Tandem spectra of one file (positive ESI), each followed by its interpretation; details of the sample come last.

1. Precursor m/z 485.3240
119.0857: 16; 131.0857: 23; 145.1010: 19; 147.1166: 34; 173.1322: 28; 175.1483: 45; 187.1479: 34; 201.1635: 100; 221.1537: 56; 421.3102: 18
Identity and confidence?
Composition C30H45O5+; not identified further. Likely class: Prenol lipids. Elutes at 6.0 min.
Assigned peaks: m/z 421.3102 C29H41O2+ (loss of CH2O2 + H2O) | m/z 221.1537 C14H21O2+ | m/z 201.1635 C15H21+ | m/z 187.1479 C14H19+ | m/z 175.1483 C13H19+ | m/z 173.1322 C13H17+ | m/z 147.1166 C11H15+ | m/z 145.1010 C11H13+ | m/z 131.0857 C10H11+ | m/z 119.0857 C9H11+

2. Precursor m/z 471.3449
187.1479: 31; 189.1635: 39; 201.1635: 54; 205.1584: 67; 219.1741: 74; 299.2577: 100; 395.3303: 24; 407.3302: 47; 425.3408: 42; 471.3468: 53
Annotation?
Composition C30H47O4+; not identified further. Likely class: Prenol lipids. Elutes at 7.3 min.
Assigned peaks: m/z 471.3468 C30H47O4+ precursor | m/z 425.3408 C29H45O2+ (loss of CH2O2) | m/z 407.3302 C29H43O+ (loss of CH2O2 + H2O) | m/z 395.3303 C28H43O+ (loss of C2H4O3) | m/z 299.2577 C18H35O3+ | m/z 219.1741 C15H23O+ | m/z 205.1584 C14H21O+ | m/z 201.1635 C15H21+ | m/z 189.1635 C14H21+ | m/z 187.1479 C14H19+

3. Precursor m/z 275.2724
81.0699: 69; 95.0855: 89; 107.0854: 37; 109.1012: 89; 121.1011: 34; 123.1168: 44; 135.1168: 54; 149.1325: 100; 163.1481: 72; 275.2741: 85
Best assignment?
Composition C20H35+; not identified further. Elutes at 7.7 min.
Assigned peaks: m/z 275.2741 C20H35+ precursor | m/z 163.1481 C12H19+ | m/z 149.1325 C11H17+ | m/z 135.1168 C10H15+ | m/z 123.1168 C9H15+ | m/z 121.1011 C9H13+ | m/z 109.1012 C8H13+ | m/z 107.0854 C8H11+ | m/z 95.0855 C7H11+ | m/z 81.0699 C6H9+

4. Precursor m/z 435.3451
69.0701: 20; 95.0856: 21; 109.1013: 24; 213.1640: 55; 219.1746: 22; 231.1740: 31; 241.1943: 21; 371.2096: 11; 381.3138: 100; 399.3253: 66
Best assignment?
Composition C27H47O4+; not identified further. Likely class: Steroids and steroid derivatives. Elutes at 6.6 min.
Assigned peaks: m/z 399.3253 C27H43O2+ (loss of 2 H2O) | m/z 381.3138 C27H41O+ (loss of 3 H2O) | m/z 231.1740 C16H23O+ | m/z 219.1746 C15H23O+ | m/z 213.1640 C16H21+ | m/z 109.1013 C8H13+ | m/z 95.0856 C7H11+ | m/z 69.0701 C5H9+

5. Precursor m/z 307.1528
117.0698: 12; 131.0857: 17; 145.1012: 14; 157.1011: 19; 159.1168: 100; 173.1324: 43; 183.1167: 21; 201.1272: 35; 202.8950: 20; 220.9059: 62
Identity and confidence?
Composition C17H23O5+; not identified further. Likely class: Prenol lipids. Elutes at 6.3 min.
Assigned peaks: m/z 201.1272 C14H17O+ | m/z 183.1167 C14H15+ | m/z 173.1324 C13H17+ | m/z 159.1168 C12H15+ | m/z 157.1011 C12H13+ | m/z 145.1012 C11H13+ | m/z 131.0857 C10H11+ | m/z 117.0698 C9H9+

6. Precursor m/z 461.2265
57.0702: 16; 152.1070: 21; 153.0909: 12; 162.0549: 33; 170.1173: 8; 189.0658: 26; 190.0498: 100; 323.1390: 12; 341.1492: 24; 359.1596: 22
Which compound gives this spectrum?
Likely formula C24H32N2O7 ([M+H]+, ion C24H33N2O7+). Likely class: Quinolines and derivatives. Elutes at 6.2 min.
Assigned peaks: m/z 359.1596 C19H23N2O5+ | m/z 341.1492 C19H21N2O4+ | m/z 190.0498 C10H8NO3+ | m/z 189.0658 C10H9N2O2+ | m/z 170.1173 C9H16NO2+ | m/z 162.0549 C9H8NO2+ | m/z 153.0909 C9H13O2+ | m/z 152.1070 C9H14NO+ | m/z 57.0702 C4H9+

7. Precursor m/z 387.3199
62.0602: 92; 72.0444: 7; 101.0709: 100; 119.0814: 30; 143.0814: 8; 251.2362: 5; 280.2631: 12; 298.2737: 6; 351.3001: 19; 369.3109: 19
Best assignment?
Likely formula C21H42N2O4 ([M+H]+, ion C21H43N2O4+). Elutes at 7.2 min.
Assigned peaks: m/z 369.3109 C21H41N2O3+ (loss of H2O) | m/z 351.3001 C21H39N2O2+ (loss of 2 H2O) | m/z 298.2737 C18H36NO2+ (loss of C3H7NO2) | m/z 280.2631 C18H34NO+ | m/z 251.2362 C17H31O+ | m/z 143.0814 C6H11N2O2+ | m/z 119.0814 C4H11N2O2+ | m/z 101.0709 C4H9N2O+ | m/z 72.0444 C3H6NO+ | m/z 62.0602 C2H8NO+

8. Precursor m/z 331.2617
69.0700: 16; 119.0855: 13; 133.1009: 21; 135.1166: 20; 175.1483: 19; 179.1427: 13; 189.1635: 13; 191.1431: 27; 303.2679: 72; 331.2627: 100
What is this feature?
Composition C22H35O2+; not identified further. Elutes at 6.8 min.
Assigned peaks: m/z 331.2627 C22H35O2+ precursor | m/z 303.2679 C21H35O+ (loss of CO) | m/z 191.1431 C13H19O+ | m/z 189.1635 C14H21+ | m/z 179.1427 C12H19O+ | m/z 175.1483 C13H19+ | m/z 135.1166 C10H15+ | m/z 133.1009 C10H13+ | m/z 119.0855 C9H11+ | m/z 69.0700 C5H9+

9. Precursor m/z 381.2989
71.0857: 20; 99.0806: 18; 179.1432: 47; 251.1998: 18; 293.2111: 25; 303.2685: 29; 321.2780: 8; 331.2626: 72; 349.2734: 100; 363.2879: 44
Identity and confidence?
Composition C23H41O4+; not identified further. Elutes at 8.3 min.
Assigned peaks: m/z 363.2879 C23H39O3+ (loss of H2O) | m/z 349.2734 C22H37O3+ (loss of CH4O) | m/z 331.2626 C22H35O2+ (loss of CH6O2) | m/z 321.2780 C21H37O2+ (loss of C2H4O2) | m/z 303.2685 C21H35O+ (loss of C2H6O3) | m/z 293.2111 C18H29O3+ (loss of C5H12O) | m/z 251.1998 C16H27O2+ | m/z 179.1432 C12H19O+ | m/z 99.0806 C6H11O+ | m/z 71.0857 C5H11+

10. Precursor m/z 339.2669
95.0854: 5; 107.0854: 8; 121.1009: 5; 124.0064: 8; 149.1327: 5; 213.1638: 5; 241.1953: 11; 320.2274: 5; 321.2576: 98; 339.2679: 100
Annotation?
Composition C24H35O+; not identified further. Elutes at 6.0 min.
Assigned peaks: m/z 339.2679 C24H35O+ precursor | m/z 321.2576 C24H33+ (loss of H2O) | m/z 241.1953 C18H25+ (loss of C6H10O) | m/z 213.1638 C16H21+ | m/z 149.1327 C11H17+ | m/z 121.1009 C9H13+ | m/z 107.0854 C8H11+ | m/z 95.0854 C7H11+

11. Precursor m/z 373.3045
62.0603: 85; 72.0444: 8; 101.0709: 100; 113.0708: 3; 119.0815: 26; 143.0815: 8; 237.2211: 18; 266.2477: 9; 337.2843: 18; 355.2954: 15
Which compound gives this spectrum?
Likely formula C20H40N2O4 ([M+H]+, ion C20H41N2O4+). Elutes at 6.9 min.
Assigned peaks: m/z 355.2954 C20H39N2O3+ (loss of H2O) | m/z 337.2843 C20H37N2O2+ (loss of 2 H2O) | m/z 266.2477 C17H32NO+ | m/z 237.2211 C16H29O+ | m/z 143.0815 C6H11N2O2+ | m/z 119.0815 C4H11N2O2+ | m/z 101.0709 C4H9N2O+ | m/z 72.0444 C3H6NO+ | m/z 62.0603 C2H8NO+
Candidates for C20H40N2O4 [M+H]+, with the chance of each: CCCCCCCCCCCCCC(O)CC(=O)NCC(=O)NCCO (in silico) (0.20) | something else (0.80)

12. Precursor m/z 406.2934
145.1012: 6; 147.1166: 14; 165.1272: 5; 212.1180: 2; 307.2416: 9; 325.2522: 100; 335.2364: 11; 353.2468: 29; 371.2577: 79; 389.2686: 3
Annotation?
Composition C24H40NO4+; not identified further. Likely class: Steroids and steroid derivatives. Elutes at 6.3 min.
Assigned peaks: m/z 371.2577 C24H35O3+ (loss of H2O + NH3) | m/z 353.2468 C24H33O2+ (loss of 2 H2O + NH3) | m/z 335.2364 C24H31O+ (loss of H9NO3) | m/z 325.2522 C23H33O+ (loss of CH7NO3) | m/z 307.2416 C23H31+ (loss of CH9NO4) | m/z 165.1272 C11H17O+ | m/z 147.1166 C11H15+ | m/z 145.1012 C11H13+

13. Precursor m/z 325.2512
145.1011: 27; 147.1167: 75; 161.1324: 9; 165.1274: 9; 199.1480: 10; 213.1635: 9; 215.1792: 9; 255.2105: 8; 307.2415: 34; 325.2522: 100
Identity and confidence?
Composition C23H33O+; not identified further. Elutes at 6.3 min.
Assigned peaks: m/z 325.2522 C23H33O+ precursor | m/z 307.2415 C23H31+ (loss of H2O) | m/z 255.2105 C19H27+ (loss of C4H6O) | m/z 215.1792 C16H23+ | m/z 213.1635 C16H21+ | m/z 199.1480 C15H19+ | m/z 165.1274 C11H17O+ | m/z 161.1324 C12H17+ | m/z 147.1167 C11H15+ | m/z 145.1011 C11H13+

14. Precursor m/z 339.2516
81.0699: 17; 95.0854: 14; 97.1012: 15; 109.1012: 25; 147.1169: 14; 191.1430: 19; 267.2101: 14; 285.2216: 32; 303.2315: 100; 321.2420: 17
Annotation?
Composition C20H35O4+; not identified further. Elutes at 7.0 min.
Assigned peaks: m/z 321.2420 C20H33O3+ (loss of H2O) | m/z 303.2315 C20H31O2+ (loss of 2 H2O) | m/z 285.2216 C20H29O+ (loss of 3 H2O) | m/z 267.2101 C20H27+ (loss of H8O4) | m/z 191.1430 C13H19O+ | m/z 147.1169 C11H15+ | m/z 109.1012 C8H13+ | m/z 97.1012 C7H13+ | m/z 95.0854 C7H11+ | m/z 81.0699 C6H9+

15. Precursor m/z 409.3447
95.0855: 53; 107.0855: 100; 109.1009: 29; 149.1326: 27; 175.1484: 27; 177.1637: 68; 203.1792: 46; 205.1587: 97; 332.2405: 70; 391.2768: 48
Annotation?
Composition C29H45O+; not identified further. Elutes at 7.4 min.
Assigned peaks: m/z 205.1587 C14H21O+ | m/z 203.1792 C15H23+ | m/z 177.1637 C13H21+ | m/z 175.1484 C13H19+ | m/z 149.1326 C11H17+ | m/z 109.1009 C8H13+ | m/z 107.0855 C8H11+ | m/z 95.0855 C7H11+
Candidates for C29H44O [M+H]+, with the chance of each: 24-Norursa-3,12-dien-11-one, CC1=CCCC2(C)C1CCC1(C)C2C(=O)C=C2C3C(C)C(C)CCC3(C)CCC21C (0.16) | CC1(C)CCC2=C(C1)C1=CCC3C4(C)CCC(=O)C(C)(C)C4CCC3(C)C1(C)CC2 (in silico) (0.03) | something else (0.81)

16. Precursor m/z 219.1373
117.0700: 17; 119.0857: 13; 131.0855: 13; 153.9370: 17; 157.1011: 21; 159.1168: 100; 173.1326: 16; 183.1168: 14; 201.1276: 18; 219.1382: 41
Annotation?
Composition C14H19O2+; not identified further. Elutes at 6.8 min.
Assigned peaks: m/z 219.1382 C14H19O2+ precursor | m/z 201.1276 C14H17O+ (loss of H2O) | m/z 183.1168 C14H15+ (loss of 2 H2O) | m/z 173.1326 C13H17+ (loss of CH2O2) | m/z 159.1168 C12H15+ (loss of C2H4O2) | m/z 157.1011 C12H13+ (loss of C2H6O2) | m/z 131.0855 C10H11+ (loss of C4H8O2) | m/z 119.0857 C9H11+ | m/z 117.0700 C9H9+

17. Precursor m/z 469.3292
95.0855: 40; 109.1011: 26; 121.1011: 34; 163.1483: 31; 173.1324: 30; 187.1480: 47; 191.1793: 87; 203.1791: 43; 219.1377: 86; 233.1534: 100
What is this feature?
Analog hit: 3-O-acetyl-11-hydroxy-beta-boswellic acid | CC(=O)OC1CCC2(C)C(CCC3(C)C2C(O)C=C2C4C(C)C(C)CCC4(C)CCC23C)C1(C)C(=O)O | [M+H-H2O]+ | delta -28.0313 | -C2H4. Ion formula C30H45O4+. The formula is firmer than the structure. Elutes at 6.7 min.
Assigned peaks: m/z 233.1534 C15H21O2+ | m/z 219.1377 C14H19O2+ | m/z 203.1791 C15H23+ | m/z 191.1793 C14H23+ | m/z 187.1480 C14H19+ | m/z 173.1324 C13H17+ | m/z 163.1483 C12H19+ | m/z 121.1011 C9H13+ | m/z 109.1011 C8H13+ | m/z 95.0855 C7H11+

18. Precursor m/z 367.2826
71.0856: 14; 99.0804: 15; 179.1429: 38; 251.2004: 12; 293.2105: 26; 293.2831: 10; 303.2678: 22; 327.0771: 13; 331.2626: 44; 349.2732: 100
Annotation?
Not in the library, but it fragments like FA 18:2;O offset by +70.0419 = +C4H6O. That gives C22H38O4 ([M+H]+). The link is tentative. Elutes at 7.2 min.
Assigned peaks: m/z 349.2732 C22H37O3+ (loss of H2O) | m/z 331.2626 C22H35O2+ (loss of 2 H2O) | m/z 303.2678 C21H35O+ (loss of CH2O2 + H2O) | m/z 293.2105 C18H29O3+ (loss of C4H10O) | m/z 251.2004 C16H27O2+ | m/z 179.1429 C12H19O+ | m/z 99.0804 C6H11O+

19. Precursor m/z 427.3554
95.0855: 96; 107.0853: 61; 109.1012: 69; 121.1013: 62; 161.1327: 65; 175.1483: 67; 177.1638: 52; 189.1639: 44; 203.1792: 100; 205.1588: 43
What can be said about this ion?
Composition C29H47O2+; not identified further. Elutes at 7.4 min.
Assigned peaks: m/z 205.1588 C14H21O+ | m/z 203.1792 C15H23+ | m/z 189.1639 C14H21+ | m/z 177.1638 C13H21+ | m/z 175.1483 C13H19+ | m/z 161.1327 C12H17+ | m/z 121.1013 C9H13+ | m/z 109.1012 C8H13+ | m/z 107.0853 C8H11+ | m/z 95.0855 C7H11+

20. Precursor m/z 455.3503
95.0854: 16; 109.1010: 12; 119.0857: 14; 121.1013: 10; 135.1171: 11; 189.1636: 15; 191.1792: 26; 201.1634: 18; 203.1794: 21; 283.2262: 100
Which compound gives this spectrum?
Composition C30H47O3+; not identified further. Likely class: Prenol lipids. Elutes at 6.5 min.
Assigned peaks: m/z 283.2262 C17H31O3+ | m/z 203.1794 C15H23+ | m/z 201.1634 C15H21+ | m/z 191.1792 C14H23+ | m/z 189.1636 C14H21+ | m/z 135.1171 C10H15+ | m/z 121.1013 C9H13+ | m/z 119.0857 C9H11+ | m/z 109.1010 C8H13+ | m/z 95.0854 C7H11+

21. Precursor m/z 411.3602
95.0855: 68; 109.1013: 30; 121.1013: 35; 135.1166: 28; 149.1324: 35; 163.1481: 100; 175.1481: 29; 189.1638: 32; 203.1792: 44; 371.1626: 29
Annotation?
Composition C29H47O+; not identified further. Likely class: Prenol lipids. Elutes at 8.5 min.
Assigned peaks: m/z 203.1792 C15H23+ | m/z 189.1638 C14H21+ | m/z 175.1481 C13H19+ | m/z 163.1481 C12H19+ | m/z 149.1324 C11H17+ | m/z 135.1166 C10H15+ | m/z 121.1013 C9H13+ | m/z 109.1013 C8H13+ | m/z 95.0855 C7H11+

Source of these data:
Organism or sample type: Hylobates lar
Acquired on: Q Exactive
Extract: 50% methanol
Material: feces
Method: LC-MS/MS, Q Exactive, DDA
Study: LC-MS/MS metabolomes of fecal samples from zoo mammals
